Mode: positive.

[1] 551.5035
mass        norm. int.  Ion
57.0703     22          C4H9+
67.0547     2           C5H7+
69.0224     2
69.0701     4           C5H9+
71.0858     28          C5H11+
81.0700     12          C6H9+
83.0854     18          C6H11+
85.1012     20          C6H13+
95.0857     24          C7H11+
97.1015     9           C7H13+
100.1102    3
109.1011    17          C8H13+
111.1167    2           C8H15+
123.1169    12          C9H15+
123.8968    2
137.1327    3           C10H17+
139.1482    2           C10H19+
222.1178    2
225.0753    2
239.2371    25          C16H31O+
241.1302    2
352.0223    2
431.3981    2
551.5045    100         C35H67O4+ (precursor)
Interpretation: Composition C35H67O4+; not identified further.

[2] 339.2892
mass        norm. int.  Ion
55.0545     4           C4H7+
57.0339     6           C3H5O+
57.0702     6           C4H9+
67.0545     6           C5H7+
69.0701     13          C5H9+
71.0858     5           C5H11+
81.0700     11          C6H9+
83.0856     15          C6H11+
85.1012     3           C6H13+
93.0699     3           C7H9+
95.0856     15          C7H11+
97.0649     3           C6H9O+
97.1012     14          C7H13+
107.0857    3           C8H11+
109.1013    9           C8H13+
111.0804    3           C7H11O+
111.1168    6           C8H15+
121.1010    9           C9H13+
123.1165    4           C9H15+
125.0959    2           C8H13O+
135.1166    9           C10H15+
149.1325    5           C11H17+ loss of C10H22O3
163.1483    2           C12H19+ loss of C9H20O3
247.2412    3           C18H31+ loss of C3H8O3
265.2527    3           C18H33O+ loss of C3H6O2
304.3072    3
322.3177    4
339.2892    100         C21H39O3+ (precursor)
Interpretation: Composition C21H39O3+; not identified further. May be an in-source fragment.

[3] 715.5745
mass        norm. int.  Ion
184.0734    100         C5H15NO4P+
Interpretation: [M+H]+ of SM 35:2;O2, C40H79N2O6P (rule-based lipid annotation).

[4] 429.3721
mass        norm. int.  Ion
57.0701     5           C4H9+
142.8580    6
163.1119    11          C11H15O+
165.0912    100         C10H13O2+
191.1054    7
205.1231    7           C13H17O2+
348.1515    6
429.3717    57          C29H49O2+ (precursor)
Interpretation: Composition C29H49O2+; not identified further.
Structure candidates for C29H48O2 [M+H]+, most likely first: Cc1c(C)c2c(c(C)c1O)CCC(C)(C=CCC(C)CCCC(C)CCCC(C)C)O2: 26%; other: 74%

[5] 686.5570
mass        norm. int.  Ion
56.9627     3
180.0576    4
224.0824    5
243.7775    4
250.2526    100         C17H32N+
256.2641    5           C16H34NO+
264.2690    18          C18H34N+
268.2635    7           C17H34NO+
292.0991    4
373.1328    4
397.4200    5
480.7189    4
488.4826    5           C33H62NO+ loss of C6H14O7
506.4940    28          C33H64NO2+ loss of C6H12O6
548.2575    4
668.5478    6           C39H74NO7+ loss of H2O
Interpretation: Ion C39H76NO8+, likely [M+H]+ of C39H75NO8; structure open.

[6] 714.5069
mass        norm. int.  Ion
95.0856     2
121.1015    4
184.0736    49          C5H15NO4P+
237.2218    3
311.2597    3
337.2744    3
573.4883    100         C37H65O4+ loss of C2H8NO4P
Interpretation: Composition C39H73NO8P+; not identified further.

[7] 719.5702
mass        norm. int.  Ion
86.0965     3
184.0733    100         C5H15NO4P+
185.0765    8
Interpretation: Ion C39H80N2O7P+, likely [M+H]+ of C39H79N2O7P; structure open.

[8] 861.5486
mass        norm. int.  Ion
67.0546     5           C5H7+
89.1158     5
93.0701     6           C7H9+
158.0189    6
159.1668    5
160.8252    5
195.1702    5
237.0546    5           C15H9O3+
313.2736    90          C19H37O3+
367.2869    8
408.8067    6
601.5193    100         C39H69O4+
691.7175    8
Interpretation: Ion C45H82O13P+, likely [M+H]+ of C45H81O13P; structure open. Class: Glycerophospholipids.

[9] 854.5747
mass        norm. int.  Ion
95.0857     3
239.2376    3
265.2530    3
577.5192    100         C37H69O4+
578.5198    4
Interpretation: [M+NH4]+ of PI 34:1, C43H81O13P (rule-based lipid annotation). Only the total of carbons and double bonds is known.

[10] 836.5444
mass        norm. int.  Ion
67.0545     7           C5H7+
71.0856     3
81.0701     7           C6H9+
83.0854     3
85.1013     4
88.0395     2
93.0701     3
95.0855     10          C7H11+
97.1011     5           C7H13+
109.1012    7           C8H13+
117.0705    2
119.0857    3
121.1010    2
123.1172    3
131.0852    3
133.1013    3
145.1012    2
267.2667    3
341.3033    2
562.0381    2
577.5190    41          C37H69O4+
651.4242    4
651.5349    100
652.5384    3
Interpretation: Fragments are those of a phosphatidylserine. Mass fits PS 40:6, C46H78NO10P, as [M+H]+. Only the total of carbons and double bonds is known.

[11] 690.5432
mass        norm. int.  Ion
184.0734    100         C5H15NO4P+
690.5411    2           C38H77NO7P+ (precursor)
Interpretation: Composition C38H77NO7P+; not identified further.

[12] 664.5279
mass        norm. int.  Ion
184.0734    100         C5H15NO4P+
664.5267    3           C36H75NO7P+ (precursor)
Interpretation: Lipid PC O-28:0 (C36H74NO7P, [M+H]+); chains and positions are not fixed.

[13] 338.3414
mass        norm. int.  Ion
57.0702     12          C4H9+
69.0701     13          C5H9+
71.0857     8           C5H11+
81.0700     12          C6H9+
83.0856     23          C6H11+
85.1011     7           C6H13+
95.0857     14          C7H11+
97.0649     6           C6H9O+
97.1013     24          C7H13+
100.0755    6           C5H10NO+
109.1014    12          C8H13+
111.0807    6           C7H11O+
111.1170    19          C8H15+
114.0914    10          C6H12NO+
121.1013    8           C9H13+
123.1168    8           C9H15+
125.0961    6           C8H13O+
125.1324    8           C9H17+
128.1070    9           C7H14NO+
135.1170    12          C10H15+
139.1119    6           C9H15O+ loss of C13H29N
142.1228    6           C8H16NO+ loss of C14H28
149.1330    12          C11H17+ loss of C11H27NO
156.1383    6           C9H18NO+ loss of C13H26
163.1479    7           C12H19+ loss of C10H25NO
303.3048    32          C22H39+ loss of H2O + NH3
321.3152    42          C22H41O+ loss of NH3
338.3418    100         C22H44NO+ (precursor)
Interpretation: Composition C22H44NO+; not identified further. May be an in-source fragment.

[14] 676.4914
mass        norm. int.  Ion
184.0735    63          C5H15NO4P+
222.9897    11
235.1005    11
248.9253    13
416.4109    11          C25H54NO3+
509.6958    11
535.4737    100         C34H63O4+ loss of C2H8NO4P
Interpretation: Composition C36H71NO8P+; not identified further.

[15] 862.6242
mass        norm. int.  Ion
252.2688    4           C17H34N+
264.2685    100         C18H34N+
282.2791    9           C18H36NO+
490.4972    4           C33H64NO+
502.4993    13          C34H64NO+
520.5093    37          C34H66NO2+
682.5626    11          C40H76NO7+ loss of C6H12O6
844.6063    4
Interpretation: C46H87NO13, seen as [M+H]+: Hex2Cer 18:1;O2/16:0.

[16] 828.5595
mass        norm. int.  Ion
95.0854     3
184.0747    2
239.2363    4
345.2546    2
551.5042    100         C35H67O4+
689.4767    2
Interpretation: phosphatidylinositol; PI 32:0; C41H79O13P; [M+NH4]+. Only the total of carbons and double bonds is known.

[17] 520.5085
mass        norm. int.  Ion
83.0856     2
95.0857     3
252.2690    11          C17H34N+
264.2402    3
264.2686    100         C18H34N+
280.2634    13          C18H34NO+
282.2804    11          C18H36NO+
502.4988    39          C34H64NO+ loss of H2O
520.5101    29          C34H66NO2+ (precursor)
Interpretation: Composition C34H66NO2+; not identified further.

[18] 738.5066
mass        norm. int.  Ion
59.0160     6
85.1013     7           C6H13+
121.0458    6
159.1205    6
184.0726    20          C5H15NO4P+
256.7586    7
311.2590    67          C19H35O3+
353.0333    6
381.7829    6
597.4877    100         C39H65O4+ loss of C2H8NO4P
653.6824    7
653.7897    8
Interpretation: Composition C41H73NO8P+; not identified further.

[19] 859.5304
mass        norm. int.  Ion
283.0190    100         C6H13NaO9P+
577.5198    19          C37H69O4+
599.5023    5
859.5289    7           C43H81NaO13P+ (precursor)
Interpretation: Ion C43H81NaO13P+, likely [M+Na]+ of C43H81O13P; structure open.

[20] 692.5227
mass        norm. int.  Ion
184.0734    100         C5H15NO4P+
692.5211    2           C37H75NO8P+ (precursor)
Interpretation: Ion C37H75NO8P+, likely [M+H]+ of C37H74NO8P; structure open.

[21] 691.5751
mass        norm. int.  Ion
86.0966     3
184.0734    100         C5H15NO4P+
185.0771    10
Interpretation: Level 3: SM 33:0;O2 | C38H79N2O6P | [M+H]+. Sum composition; the individual chains are not resolved.

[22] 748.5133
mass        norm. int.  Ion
86.0963     3
104.1070    10          C5H14NO+
184.0734    100         C5H15NO4P+
478.3304    4
496.3400    27          C24H51NO7P+
563.5030    12          C36H67O4+ loss of C3H8NO6P
Interpretation: Lipid PS 33:1 (C39H74NO10P, [M+H]+); chains and positions are not fixed.

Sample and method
Source: Homo sapiens
Instrument: Thermo Q Exactive Orbitrap
Study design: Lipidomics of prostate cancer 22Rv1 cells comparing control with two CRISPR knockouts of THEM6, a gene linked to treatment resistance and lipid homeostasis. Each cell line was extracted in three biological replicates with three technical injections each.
This injection: strain: 22Rv1; extract: butanol-methanol 1:1; material: prostate cancer cells; genotype: THEM6 knockout 1 (CRISPR); condition: 22rv1_T6_KO1
Project: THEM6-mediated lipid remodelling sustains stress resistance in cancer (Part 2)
